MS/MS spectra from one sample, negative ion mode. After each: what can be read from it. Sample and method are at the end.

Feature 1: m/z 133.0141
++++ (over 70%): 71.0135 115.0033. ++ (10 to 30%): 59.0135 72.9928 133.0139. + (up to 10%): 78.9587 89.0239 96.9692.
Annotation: Malic acid, C4H6O5, [M-H]-, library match (level 2). SMILES O=C(O)CC(O)C(=O)O. (Organic acids and derivatives / Hydroxy acids and derivatives). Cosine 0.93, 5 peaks. tR 6.9 min. CE 35.
Annotated peaks: 59.0135 C2H3O2- acetate or sugar cross-ring ion | 71.0135 C3H3O2- | 72.9928 C2HO3- | 89.0239 C3H5O3- | 115.0033 C4H3O4- | 133.0139 C4H5O5- precursor

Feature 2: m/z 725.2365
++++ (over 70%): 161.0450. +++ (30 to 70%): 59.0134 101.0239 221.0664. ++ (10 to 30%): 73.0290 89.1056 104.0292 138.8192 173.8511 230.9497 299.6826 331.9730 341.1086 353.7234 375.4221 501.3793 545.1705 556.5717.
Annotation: Ion formula C26H45O23-; adduct and structure open. tR 7.0 min. CE 35.
Annotated peaks: 59.0134 C2H3O2- | 73.0290 C3H5O2- | 101.0239 C4H5O3- | 161.0450 C6H9O5- | 221.0664 C8H13O7- | 341.1086 C12H21O11- | 545.1705 C20H33O17-

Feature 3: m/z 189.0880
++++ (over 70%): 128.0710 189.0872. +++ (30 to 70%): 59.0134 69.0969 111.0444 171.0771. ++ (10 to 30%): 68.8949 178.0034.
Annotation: Ion C7H13N2O4-, likely [M-H]- of C7H14N2O4; structure open. Likely class: Carboxylic acids and derivatives. tR 7.0 min. CE 35.
Annotated peaks: 59.0134 C2H3O2- | 111.0444 C6H7O2- | 128.0710 C6H10NO2- | 171.0771 C7H11N2O3- | 189.0872 C7H13N2O4- precursor
Candidates for C7H14N2O4 [M-H]-, with the chance of each: 3,5-diaminoheptanedioic acid, NC(CC(=O)O)CC(N)CC(=O)O 0.21 | 2,5-diaminoheptanedioic acid, NC(CCC(N)C(=O)O)CC(=O)O 0.15 | 2,6-diaminopimelic acid, NC(CCCC(N)C(=O)O)C(=O)O 0.14 | something else 0.50

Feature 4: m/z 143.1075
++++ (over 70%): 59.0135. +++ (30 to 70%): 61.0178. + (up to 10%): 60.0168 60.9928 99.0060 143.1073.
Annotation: Ion C8H15O2-, likely [M-H]- of C8H16O2; structure open. tR 7.3 min. CE 35.
Annotated peaks: 59.0135 C2H3O2- | 143.1073 C8H15O2- precursor
Candidates for C8H16O2 [M-H]-, with the chance of each: Hexyl acetate, CCCCCCOC(C)=O 0.26 | something else 0.74

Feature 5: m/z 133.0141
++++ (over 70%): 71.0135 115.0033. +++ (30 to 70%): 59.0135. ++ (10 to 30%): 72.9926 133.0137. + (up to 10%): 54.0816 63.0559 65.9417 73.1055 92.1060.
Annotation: Ion formula C4H5O5-; adduct and structure open. tR 7.0 min. CE 35.
Annotated peaks: 59.0135 C2H3O2- | 71.0135 C3H3O2- | 72.9926 C2HO3- | 115.0033 C4H3O4- | 133.0137 C4H5O5- precursor

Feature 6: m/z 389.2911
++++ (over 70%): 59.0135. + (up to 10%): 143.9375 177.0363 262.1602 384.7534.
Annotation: Ion formula C21H41O6-; adduct and structure open. tR 7.1 min. CE 35.
Annotated peaks: 59.0135 C2H3O2-

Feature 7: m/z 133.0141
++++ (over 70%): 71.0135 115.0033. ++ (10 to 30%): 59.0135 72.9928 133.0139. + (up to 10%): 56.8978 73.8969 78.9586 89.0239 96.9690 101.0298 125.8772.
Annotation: Putatively Malic acid (C4H6O5, [M-H]-): O=C(O)CC(O)C(=O)O. (Organic acids and derivatives > Hydroxy acids and derivatives). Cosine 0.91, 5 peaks. tR 6.9 min. CE 35.
Annotated peaks: 59.0135 C2H3O2- acetate or sugar cross-ring ion | 71.0135 C3H3O2- | 72.9928 C2HO3- | 89.0239 C3H5O3- | 115.0033 C4H3O4- | 133.0139 C4H5O5- precursor

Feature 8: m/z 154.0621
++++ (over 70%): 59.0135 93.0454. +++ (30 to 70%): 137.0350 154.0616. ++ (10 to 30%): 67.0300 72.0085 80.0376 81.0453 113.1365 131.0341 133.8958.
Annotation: C6H9N3O2, [M-H]-: histidine or an isomer (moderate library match). NC(Cc1cnc[nH]1)C(=O)O. Belongs to Carboxylic acids and derivatives. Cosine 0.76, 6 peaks. tR 6.9 min. CE 35.
Annotated peaks: 67.0300 C3H3N2- | 72.0085 C2H2NO2- | 80.0376 C4H4N2-• | 81.0453 C4H5N2- | 93.0454 C5H5N2- | 137.0350 C6H5N2O2- | 154.0616 C6H8N3O2- precursor

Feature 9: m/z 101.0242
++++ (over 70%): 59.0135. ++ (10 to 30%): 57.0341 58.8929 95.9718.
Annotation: Ion formula C4H5O3-; adduct and structure open. tR 7.0 min. CE 35.
Annotated peaks: 57.0341 C3H5O- | 59.0135 C2H3O2-

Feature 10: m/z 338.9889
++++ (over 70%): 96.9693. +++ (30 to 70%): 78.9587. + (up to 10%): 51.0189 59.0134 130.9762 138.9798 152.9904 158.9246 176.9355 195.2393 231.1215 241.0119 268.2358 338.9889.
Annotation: Ion C6H13O12P2-, likely [M-H]- of C6H14O12P2; structure open. Likely class: Organooxygen compounds. tR 6.8 min. CE 35.
Annotated peaks: 78.9587 O3P- | 96.9693 H2O4P- | 138.9798 C2H4O5P- | 241.0119 C6H10O8P- | 338.9889 C6H13O12P2- precursor
Candidates for C6H14O12P2 [M-H]-, with the chance of each: Fosfructose, O=P(O)(O)OCC1OC(O)(COP(=O)(O)O)C(O)C1O 0.30 | 1,6-di-O-phosphono-fructose, O=C(COP(=O)(O)O)C(O)C(O)C(O)COP(=O)(O)O 0.14 | Fructose 2,6-bisphosphate, O=P(O)(O)OCC1OC(CO)(OP(=O)(O)O)C(O)C1O 0.13 | something else 0.43

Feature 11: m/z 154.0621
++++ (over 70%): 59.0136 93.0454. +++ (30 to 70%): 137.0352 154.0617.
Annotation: Ion C6H8N3O2-, likely [M-H]- of C6H9N3O2; structure open. Likely class: Carboxylic acids and derivatives. tR 7.0 min. CE 35.
Annotated peaks: 59.0136 C2H3O2- | 93.0454 C5H5N2- | 137.0352 C6H5N2O2- | 154.0617 C6H8N3O2- precursor
Candidates for C6H9N3O2 [M-H]-, with the chance of each: histidine, NC(Cc1c[nH]cn1)C(=O)O 0.18 | 3-amino-3-(1H-imidazol-5-yl)propanoic acid, NC(CC(=O)O)c1cnc[nH]1 0.15 | 2-(2-amino-1H-pyrimidin-2-yl)acetic acid, NC1(CC(=O)O)N=CC=CN1 0.05 | 2-(2-amino-1H-pyrazin-2-yl)acetic acid, NC1(CC(=O)O)C=NC=CN1 0.03 | something else 0.59

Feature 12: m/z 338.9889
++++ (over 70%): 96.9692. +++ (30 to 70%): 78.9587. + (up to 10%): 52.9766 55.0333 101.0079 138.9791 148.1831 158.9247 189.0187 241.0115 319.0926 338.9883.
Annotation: Ion C6H13O12P2-, likely [M-H]- of C6H14O12P2; structure open. Likely class: Organooxygen compounds. tR 6.9 min. CE 35.
Annotated peaks: 78.9587 O3P- | 96.9692 H2O4P- | 241.0115 C6H10O8P- | 338.9883 C6H13O12P2- precursor
Candidates for C6H14O12P2 [M-H]-, with the chance of each: Fosfructose, O=P(O)(O)OCC1OC(O)(COP(=O)(O)O)C(O)C1O 0.30 | 1,6-di-O-phosphono-fructose, O=C(COP(=O)(O)O)C(O)C(O)C(O)COP(=O)(O)O 0.14 | Fructose 2,6-bisphosphate, O=P(O)(O)OCC1OC(CO)(OP(=O)(O)O)C(O)C1O 0.13 | something else 0.43

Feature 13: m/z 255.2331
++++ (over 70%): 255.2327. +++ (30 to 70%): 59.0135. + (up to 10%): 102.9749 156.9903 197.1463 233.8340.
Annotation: Ion formula C16H31O2-; adduct and structure open. tR 6.9 min. CE 35.
Annotated peaks: 59.0135 C2H3O2- | 255.2327 C16H31O2- precursor
Candidates for C16H32O2 [M-H]-, with the chance of each: tetradecan-2-yl acetate, CCCCCCCCCCCCC(C)OC(C)=O 0.09 | tetradecan-6-yl acetate, CCCCCCCCC(CCCCC)OC(C)=O 0.07 | tetradecan-7-yl acetate, CCCCCCCC(CCCCCC)OC(C)=O 0.07 | something else 0.77

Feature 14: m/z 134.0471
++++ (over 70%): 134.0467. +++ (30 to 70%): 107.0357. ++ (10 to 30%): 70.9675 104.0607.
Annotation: Ion formula C5H4N5-; adduct and structure open. tR 7.0 min. CE 35.
Annotated peaks: 107.0357 C4H3N4- | 134.0467 C5H4N5- precursor

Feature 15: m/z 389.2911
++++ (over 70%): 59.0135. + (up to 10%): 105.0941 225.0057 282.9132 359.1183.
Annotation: Ion formula C21H41O6-; adduct and structure open. tR 6.8 min. CE 35.
Annotated peaks: 59.0135 C2H3O2-

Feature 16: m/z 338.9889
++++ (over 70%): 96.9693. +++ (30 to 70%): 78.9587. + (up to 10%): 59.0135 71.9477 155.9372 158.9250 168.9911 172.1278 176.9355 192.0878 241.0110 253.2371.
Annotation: Ion C6H13O12P2-, likely [M-H]- of C6H14O12P2; structure open. Likely class: Organooxygen compounds. tR 7.0 min. CE 35.
Annotated peaks: 59.0135 C2H3O2- | 78.9587 O3P- | 96.9693 H2O4P- | 241.0110 C6H10O8P-
Candidates for C6H14O12P2 [M-H]-, with the chance of each: Fosfructose, O=P(O)(O)OCC1OC(O)(COP(=O)(O)O)C(O)C1O 0.30 | 1,6-di-O-phosphono-fructose, O=C(COP(=O)(O)O)C(O)C(O)C(O)COP(=O)(O)O 0.14 | Fructose 2,6-bisphosphate, O=P(O)(O)OCC1OC(CO)(OP(=O)(O)O)C(O)C1O 0.13 | something else 0.43

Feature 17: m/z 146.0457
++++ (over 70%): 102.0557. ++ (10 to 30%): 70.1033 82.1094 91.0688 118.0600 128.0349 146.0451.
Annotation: Ion C5H8NO4-, likely [M-H]- of C5H9NO4; structure open. tR 6.8 min. CE 35.
Annotated peaks: 102.0557 C4H8NO2- | 128.0349 C5H6NO3- | 146.0451 C5H8NO4- precursor
Candidates for C5H9NO4 [M-H]-, with the chance of each: glutamic acid, NC(CCC(=O)O)C(=O)O 0.21 | threo-beta-Methylaspartic acid, CC(C(=O)O)C(N)C(=O)O 0.07 | 3-Aminopentanedioic acid, NC(CC(=O)O)CC(=O)O 0.03 | something else 0.69

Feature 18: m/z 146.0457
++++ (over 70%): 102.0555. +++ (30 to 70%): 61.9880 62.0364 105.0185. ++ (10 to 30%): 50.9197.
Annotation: Ion formula C5H8NO4-; adduct and structure open. tR 7.0 min. CE 35.
Annotated peaks: 102.0555 C4H8NO2- | 105.0185 C3H5O4-

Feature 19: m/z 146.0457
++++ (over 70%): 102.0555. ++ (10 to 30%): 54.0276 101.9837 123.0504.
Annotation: Ion C5H8NO4-, likely [M-H]- of C5H9NO4; structure open. tR 6.9 min. CE 35.
Annotated peaks: 101.9837 C2NO4- | 102.0555 C4H8NO2-
Candidates for C5H9NO4 [M-H]-, with the chance of each: glutamic acid, NC(CCC(=O)O)C(=O)O 0.26 | 3-Aminopentanedioic acid, NC(CC(=O)O)CC(=O)O 0.08 | threo-beta-Methylaspartic acid, CC(C(=O)O)C(N)C(=O)O 0.07 | N-methyl-d-aspartic acid, CNC(CC(=O)O)C(=O)O 0.06 | something else 0.53

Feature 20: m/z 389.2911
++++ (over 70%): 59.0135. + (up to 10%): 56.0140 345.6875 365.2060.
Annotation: Ion formula C21H41O6-; adduct and structure open. tR 6.9 min. CE 35.
Annotated peaks: 59.0135 C2H3O2-

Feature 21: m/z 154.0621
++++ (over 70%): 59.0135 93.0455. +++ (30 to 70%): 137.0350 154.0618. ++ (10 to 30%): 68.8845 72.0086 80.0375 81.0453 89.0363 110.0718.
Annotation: [M-H]- of C6H9N3O2: histidine, NC(Cc1c[nH]cn1)C(=O)O. Likely class: Carboxylic acids and derivatives. tR 6.9 min. CE 35.
Annotated peaks: 59.0135 C2H3O2- acetate or sugar cross-ring ion | 72.0086 C2H2NO2- | 80.0375 C4H4N2-• | 81.0453 C4H5N2- | 89.0363 C2H5N2O2- | 93.0455 C5H5N2- | 110.0718 C5H8N3- | 137.0350 C6H5N2O2- | 154.0618 C6H8N3O2- precursor
Candidates for C6H9N3O2 [M-H]-, with the chance of each: histidine, NC(Cc1c[nH]cn1)C(=O)O 0.90 | something else 0.10

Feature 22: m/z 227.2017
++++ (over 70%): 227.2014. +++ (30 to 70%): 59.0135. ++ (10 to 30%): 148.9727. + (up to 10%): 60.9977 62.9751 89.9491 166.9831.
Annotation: Ion C14H27O2-, likely [M-H]- of C14H28O2; structure open. Likely class: Fatty Acyls. tR 6.9 min. CE 35.
Annotated peaks: 59.0135 C2H3O2- | 227.2014 C14H27O2- precursor
Candidates for C14H28O2 [M-H]-, with the chance of each: Dodecyl acetate, CCCCCCCCCCCCOC(C)=O 0.11 | Myristic acid, CCCCCCCCCCCCCC(=O)O 0.10 | something else 0.79

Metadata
Sample origin: Vibrio cholerae
MS platform: Thermo Fusion Orbitrap
Study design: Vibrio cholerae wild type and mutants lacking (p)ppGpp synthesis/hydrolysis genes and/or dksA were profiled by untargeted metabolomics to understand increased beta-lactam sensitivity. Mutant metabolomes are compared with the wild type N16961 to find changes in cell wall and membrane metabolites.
This injection: strain: N16961 background; material: bacterial cells; method: hilic neg; factor: mutanat; sample source: Bacterial origin
Title: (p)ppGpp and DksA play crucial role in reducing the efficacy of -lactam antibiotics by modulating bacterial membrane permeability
